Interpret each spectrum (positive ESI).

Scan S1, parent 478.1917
'197.081','1000' C10H13O4+ | '267.122','791' C14H19O5+ | '235.097','250' C13H15O4+ | '207.101','111' C12H15O3+ | '268.125','58'
'239.128','56' C13H19O4+ | '213.091','50' C14H13O2+ | '249.113','42' C14H17O4+ | '198.085','40' | '221.117','36'
'175.075','33' | '85.028','32'
Annotation: Likely formula C20H28O12 ([M+NH4]+, ion C20H32NO12+). Estimated probability 0.95. Elutes at 180 s.

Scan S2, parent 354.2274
'84.081','1000' C5H10N+ | '85.028','760' C4H5O2+ | '354.228','629' precursor | '127.123','545' | '150.091','425' C9H12NO+
'133.101','360' C10H13+ | '60.081','206' C3H10N+ | '178.086','179' C10H12NO2+ | '105.070','162' C8H9+ | '128.126','87'
'147.117','83' C11H15+ | '91.054','79' C7H7+ | '85.084','79' | '151.095','74' | '144.102','73' C7H14NO2+
'336.213','69' | '93.070','60' C7H9+ | '131.086','58' C10H11+ | '175.112','58' C12H15O+ | '119.086','51' C9H11+
'294.134','42' | '335.234','42'
Annotation: Level 3: CAR 12:3;O | C19H31NO5 | [M+H]+. The places of the oxygens and of any double bond are not determined. Elutes at 181 s.

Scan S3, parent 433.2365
'85.028','1000' C4H5O2+ | '433.237','603' precursor | '253.143','297' C14H21O4+ | '130.086','228' C6H12NO2+ | '144.102','202' C7H14NO2+
'60.081','167' C3H10N+ | '151.112','141' C10H15O+ | '169.122','118' C10H17O2+ | '123.117','93' C9H15+ | '81.070','82' C6H9+
'122.027','79' C3H8NO2S+ | '109.101','65' C8H13+ | '298.201','45' C16H28NO4+ | '133.101','43' C10H13+ | '84.081','43' C5H10N+
'67.055','43' C5H7+ | '148.097','34' | '95.049','34'
Annotation: Likely formula C20H36N2O6S ([M+H]+, ion C20H37N2O6S+). Estimated probability 0.93. Elutes at 181 s.
Candidates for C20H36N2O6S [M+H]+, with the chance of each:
  14% CCCCCC=CC(CC(=O)OC(CC(=O)[O-])C[N+](C)(C)C)SCC(N)C(=O)O (in silico)
  3% CCCCCC=CC(CC(=O)OC(CCC(=O)[O-])[N+](C)(C)C)SCC(N)C(=O)O (in silico)
  83% none of these

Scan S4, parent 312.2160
'85.028','1000' C4H5O2+ | '312.216','409' precursor | '60.081','147' C3H10N+ | '109.101','84' C8H13+ | '253.143','55' C14H21O4+
'133.101','41' C10H13+ | '151.112','39' | '81.070','36' | '122.027','34' | '123.117','34'
'144.102','34' | '67.055','33'
Annotation: [M+H]+ of CAR 10:2, C17H29NO4 (rule-based lipid annotation). Elutes at 181 s.

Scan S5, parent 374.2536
'374.254','1000' precursor | '135.117','397' C10H15+ | '85.029','246' C4H5O2+ | '153.127','216' C10H17O+ | '171.138','133' C10H19O2+
'60.081','118' C3H10N+ | '93.070','106' C7H9+ | '71.049','102' C4H7O+ | '107.086','89' C8H11+ | '297.169','72' C16H25O5+
'67.055','57' C5H7+ | '81.070','55' C6H9+ | '79.054','53' C6H7+ | '195.138','53' C12H19O2+ | '97.065','50' C6H9O+
'69.070','48' C5H9+ | '144.102','47' C7H14NO2+ | '95.085','43' C7H11+ | '85.065','42' C5H9O+ | '118.086','41' C5H12NO2+
'149.132','34' C11H17+ | '109.101','34' C8H13+
Annotation: CAR 12:1;O2, C19H35NO6, [M+H]+; acylcarnitine by its class-specific fragments. Elutes at 183 s.

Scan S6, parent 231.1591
'135.117','1000' C10H15+ | '113.096','925' C7H13O+ | '95.086','802' C7H11+ | '137.060','696' | '85.101','588' C6H13+
'177.127','542' C12H17O+ | '121.065','536' C8H9O+ | '93.070','510' C7H9+ | '195.138','495' C12H19O2+ | '85.028','388' C4H5O2+
'81.070','385' C6H9+ | '157.101','367' | '107.049','362' C7H7O+ | '149.132','284' C11H17+ | '107.086','270' C8H11+
'167.107','234' C10H15O2+ | '159.117','208' C12H15+ | '135.055','189' | '79.054','188' C6H7+ | '133.101','184' C10H13+
'153.128','171' C10H17O+ | '57.070','167' C4H9+
Annotation: Likely formula C12H22O4 ([M+H]+, ion C12H23O4+). Estimated probability 0.96. Elutes at 183 s.

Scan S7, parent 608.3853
'89.060','1000' C4H9O2+ | '133.086','612' C6H13O3+ | '177.112','152' C8H17O4+ | '87.044','139' C4H7O2+ | '131.070','45'
Annotation: Level 3: C26H54O14 | [M+NH4]+ | HO-PEG13-OH or isomer | OCCOCCOCCOCCOCCOCCOCCOCCOCCOCCOCCOCCOCCO. Elutes at 184 s.

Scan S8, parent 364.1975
'153.127','1000' C10H17O+ | '85.028','293' C4H5O2+ | '107.085','244' C8H11+ | '81.070','161' C6H9+ | '135.117','156' C10H15+
'109.101','153' C8H13+ | '151.112','139' C10H15O+ | '169.122','104' C10H17O2+ | '95.085','97' C7H11+ | '133.101','95' C10H13+
'171.138','80' C10H19O2+ | '93.070','76' C7H9+ | '126.022','75' | '123.117','63' C9H15+ | '141.018','61' C6H5O4+
'149.096','60' C10H13O+ | '69.070','55' C5H9+ | '60.081','54' | '71.049','50' C4H7O+ | '154.131','48'
'89.060','48' C4H9O2+ | '121.101','47' C9H13+
Annotation: Ion formula C16H30NO8+; adduct and structure open. Estimated probability 1.00. Elutes at 185 s.

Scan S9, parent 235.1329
'217.122','1000' C14H17O2+ | '235.132','998' precursor | '133.101','855' C10H13+ | '157.101','795' C12H13+ | '189.127','752' C13H17O+
'175.112','730' C12H15O+ | '171.117','699' C13H15+ | '105.070','668' C8H9+ | '81.070','651' C6H9+ | '93.070','550' C7H9+
'91.054','542' C7H7+ | '177.091','540' C11H13O2+ | '119.086','534' C9H11+ | '107.086','529' C8H11+ | '161.132','479' C12H17+
'147.117','468' C11H15+ | '131.085','454' C10H11+ | '135.080','392' C9H11O+ | '129.070','387' C10H9+ | '95.085','379' C7H11+
'133.065','367' C9H9O+ | '121.101','325' C9H13+
Annotation: Ion formula C14H19O3+; adduct and structure open. Estimated probability 1.00. Elutes at 185 s.

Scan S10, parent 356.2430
'356.244','1000' precursor | '85.028','737' C4H5O2+ | '76.076','365' C3H10NO+ | '84.081','232' C5H10N+ | '177.127','222' C12H17O+
'199.075','180' | '60.081','169' C3H10N+ | '180.102','162' C10H14NO2+ | '135.117','155' C10H15+ | '279.159','118' C16H23O4+
'133.101','101' C10H13+ | '200.079','96' | '281.029','94' | '131.085','86' C10H11+ | '149.096','82' C10H13O+
'159.116','79' C12H15+ | '81.070','78' C6H9+ | '93.070','77' C7H9+ | '107.085','70' C8H11+ | '152.107','67' C9H14NO+
'177.091','58' C11H13O2+ | '181.085','50' C10H13O3+
Annotation: Lipid: CAR 12:2;O (C19H33NO5, [M+H]+). Elutes at 186 s.

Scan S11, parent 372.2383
'372.238','1000' precursor | '81.070','314' C6H9+ | '133.101','287' C10H13+ | '85.028','283' C4H5O2+ | '60.081','172' C3H10N+
'123.117','158' C9H15+ | '67.055','107' C5H7+ | '151.112','107' C10H15O+ | '105.070','100' C8H9+ | '107.085','89' C8H11+
'169.122','76' C10H17O2+ | '109.101','72' C8H13+ | '213.076','69' C10H13O5+ | '144.102','68' C7H14NO2+ | '79.054','63' C6H7+
'295.153','58' C16H23O5+ | '91.054','56' C7H7+ | '121.101','56' C9H13+ | '71.049','51' C4H7O+ | '239.091','49'
'125.096','46' C8H13O+ | '147.117','31' C11H15+
Annotation: CAR 12:2;O2, C19H33NO6, [M+H]+; acylcarnitine by its class-specific fragments. Elutes at 186 s.

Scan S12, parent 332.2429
'85.028','1000' C4H5O2+ | '332.243','520' precursor | '255.159','146' C14H23O4+ | '60.081','119' C3H10N+ | '153.127','79' C10H17O+
'135.117','61' C10H15+
Annotation: CAR 10:0;O, C17H33NO5, [M+H]+; acylcarnitine by its class-specific fragments. Elutes at 187 s.

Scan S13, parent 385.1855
'133.101','1000' C10H13+ | '137.096','420' C9H13O+ | '191.143','378' C13H19O+ | '209.115','179' | '107.086','102' C8H11+
'149.132','95' C11H17+ | '173.133','68' C13H17+ | '121.101','57' C9H13+ | '135.080','47' C9H11O+ | '134.104','46'
'114.066','43'
Annotation: Likely formula C19H28O8 ([M+H]+, ion C19H29O8+). Estimated probability 0.92. Elutes at 187 s.
Candidates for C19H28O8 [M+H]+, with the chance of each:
  13% CC1=CC(=O)CC(C)(C)C1C=CC(C)OC1OC(C(=O)O)C(O)C(O)C1O (in silico)
  87% none of these

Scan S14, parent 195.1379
'135.117','1000' C10H15+ | '150.007','1000' | '93.070','593' C7H9+ | '168.018','525' | '173.070','338'
'107.085','303' C8H11+ | '177.127','300' C12H17O+ | '81.070','286' C6H9+ | '135.044','271' | '95.086','260' C7H11+
'79.054','212' C6H7+ | '55.055','195' C4H7+ | '149.133','191' C11H17+ | '135.080','180' C9H11O+ | '56.965','178'
'89.060','176' | '121.101','174' C9H13+ | '159.117','163' C12H15+ | '195.138','155' precursor | '164.065','151'
'133.101','148' C10H13+ | '83.086','148' C6H11+
Annotation: Ion formula C12H19O2+; adduct and structure open. Estimated probability 1.00. Elutes at 188 s.

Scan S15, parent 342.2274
'342.228','1000' precursor | '85.028','604' C4H5O2+ | '95.085','277' C7H11+ | '121.101','237' C9H13+ | '163.112','235' C11H15O+
'60.081','205' C3H10N+ | '145.101','205' C11H13+ | '135.117','198' C10H15+ | '181.122','176' C11H17O2+ | '71.049','131' C4H7O+
'139.112','112' C9H15O+ | '81.070','111' C6H9+ | '93.070','99' C7H9+ | '107.086','89' C8H11+ | '153.127','88' C10H17O+
'119.085','79' C9H11+ | '144.102','68' C7H14NO2+ | '123.080','47' C8H11O+ | '105.070','45' C8H9+ | '183.113','39'
'79.054','32' C6H7+ | '97.065','32' C6H9O+
Annotation: [M+H]+ of CAR 11:2;O, C18H31NO5 (rule-based lipid annotation). Elutes at 188 s.

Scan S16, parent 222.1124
'91.054','1000' C7H7+ | '58.066','931' C3H8N+ | '104.071','867' C4H10NO2+ | '105.069','106' C8H9+ | '176.106','99'
'159.080','96' C11H11O+ | '119.086','71' C9H11+ | '175.112','71' | '157.101','67' | '161.133','67'
'107.086','60' C8H11+ | '133.101','58' C10H13+ | '181.072','57' | '93.070','57' C7H9+ | '131.086','56' C10H11+
'90.055','55' C3H8NO2+ | '117.070','51' C9H9+ | '79.054','49' C6H7+ | '95.085','48' C7H11+ | '147.117','46' C11H15+
'203.143','44' | '222.115','43' precursor
Annotation: Likely formula C12H15NO3 ([M+H]+, ion C12H16NO3+). Likely class: Carboxylic acids and derivatives. Estimated probability 0.97. Elutes at 188 s.

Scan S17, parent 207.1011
'125.096','1000' C8H13O+ | '97.101','465' | '143.107','324' | '55.055','218' C4H7+ | '83.086','171' C6H11+
'147.080','167' C10H11O+ | '189.092','144' | '55.018','136' C3H3O+ | '73.029','129' C3H5O2+ | '207.103','110' precursor
'161.096','105' C11H13O+ | '107.085','70' C8H11+ | '81.070','59' C6H9+ | '69.070','47' C5H9+ | '65.006','45'
'79.054','44' C6H7+ | '67.055','42' C5H7+ | '126.099','35' | '69.034','34' | '119.085','30'
Annotation: Ion formula C12H15O3+; adduct and structure open. Estimated probability 0.91. Elutes at 190 s.

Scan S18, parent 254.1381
'130.050','1000' C5H8NO3+ | '125.096','534' C8H13O+ | '84.044','406' C4H6NO+ | '97.101','218' C7H13+ | '55.055','153' C4H7+
'142.123','150' C8H16NO+ | '102.055','116' C4H8NO2+ | '180.138','101' C11H18NO+ | '254.139','67' precursor | '83.086','67' C6H11+
'83.060','62' | '69.034','47' C4H5O+ | '81.070','34' | '107.085','32' | '101.071','32'
'69.070','30'
Annotation: Ion formula C13H20NO4+; adduct and structure open. Likely class: Carboxylic acids and derivatives. Estimated probability 0.99. Elutes at 190 s.

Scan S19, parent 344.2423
'85.028','1000' C4H5O2+ | '344.243','727' precursor | '123.117','184' C9H15+ | '86.097','171' C5H12N+ | '60.081','152' C3H10N+
'81.070','122' C6H9+ | '199.180','94' | '147.117','84' C11H15+ | '267.159','67' C15H23O4+ | '165.128','52' C11H17O+
'95.085','40' | '144.102','37' | '121.101','34' | '67.055','34'
Annotation: [M+H]+ of CAR 11:1;O, C18H33NO5 (rule-based lipid annotation). Elutes at 191 s.

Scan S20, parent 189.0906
'189.091','1000' precursor | '161.096','877' C11H13O+ | '125.096','818' | '97.101','704' | '143.086','471' C11H11+
'107.049','424' C7H7O+ | '171.080','315' C12H11O+ | '147.080','288' C10H11O+ | '119.085','286' C9H11+ | '91.054','237' C7H7+
'129.070','231' C10H9+ | '55.018','230' C3H3O+ | '83.086','229' | '55.055','226' C4H7+ | '133.101','223' C10H13+
'67.054','214' C5H7+ | '121.028','197' C7H5O2+ | '105.070','171' C8H9+ | '107.085','169' C8H11+ | '100.112','158'
'117.070','149' C9H9+ | '95.049','144' C6H7O+
Annotation: Ion formula C12H13O2+; adduct and structure open. Estimated probability 0.99. Elutes at 192 s.

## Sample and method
Species: Homo sapiens
Instrument: Q Exactive
Sample: method: C18 RP-UHPLC, positive mode, Q Exactive; material: urine
Data set: IIN - Seed Urine Data
